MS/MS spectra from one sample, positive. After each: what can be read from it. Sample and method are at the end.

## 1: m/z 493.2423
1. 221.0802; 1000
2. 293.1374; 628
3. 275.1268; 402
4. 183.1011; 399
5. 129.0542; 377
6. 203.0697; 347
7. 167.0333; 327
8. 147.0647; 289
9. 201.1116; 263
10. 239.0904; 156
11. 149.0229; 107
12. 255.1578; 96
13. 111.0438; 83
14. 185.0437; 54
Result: Best ion formula, uncertain: C26H37O9+. This ion alone may not settle the call. tR 8.2 min.
Peak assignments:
- 111.0438: C6H7O2+
- 129.0542: C6H9O3+
- 147.0647: C6H11O4+
- 149.0229: C8H5O3+
- 167.0333: C8H7O4+
- 183.1011: C10H15O3+
- 185.0437: C8H9O5+
- 201.1116: C10H17O4+
- 203.0697: C12H11O3+
- 221.0802: C12H13O4+
- 239.0904: C12H15O5+
- 255.1578: C14H23O4+
- 275.1268: C16H19O4+
- 293.1374: C16H21O5+

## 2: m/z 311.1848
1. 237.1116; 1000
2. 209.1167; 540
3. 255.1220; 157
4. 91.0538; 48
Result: C17H27O5+; most likely C17H26O5 as [M+H]+. No structure assigned. tR 8.2 min.
Peak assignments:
- 91.0538: C7H7+
- 209.1167: C12H17O3+
- 237.1116: C13H17O4+ (loss of C4H10O)
- 255.1220: C13H19O5+ (loss of C4H8)

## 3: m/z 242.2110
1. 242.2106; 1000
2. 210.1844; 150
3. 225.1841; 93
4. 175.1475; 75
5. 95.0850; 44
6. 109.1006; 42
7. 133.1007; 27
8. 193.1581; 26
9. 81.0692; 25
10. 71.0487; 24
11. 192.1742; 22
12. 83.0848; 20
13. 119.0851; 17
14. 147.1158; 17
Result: Composition C14H28NO2+; not identified further. tR 8.3 min.
Peak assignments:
- 71.0487: C4H7O+
- 81.0692: C6H9+
- 83.0848: C6H11+
- 95.0850: C7H11+
- 109.1006: C8H13+
- 119.0851: C9H11+
- 133.1007: C10H13+
- 147.1158: C11H15+ (loss of C3H13NO2)
- 175.1475: C13H19+ (loss of CH9NO2)
- 192.1742: C13H22N+ (loss of CH6O2)
- 193.1581: C13H21O+ (loss of CH7NO)
- 210.1844: C13H24NO+ (loss of CH4O)
- 225.1841: C14H25O2+ (loss of NH3)
- 242.2106: precursor

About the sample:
Source given for the study: environmental samples
MS platform: Q Exactive
Setting: GOSHIP cruise, Pacific, deep water (>500 m)
Material: deep seawater dissolved organic matter
Study: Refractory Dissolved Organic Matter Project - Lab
Tags: dissolved organic matter
MassIVE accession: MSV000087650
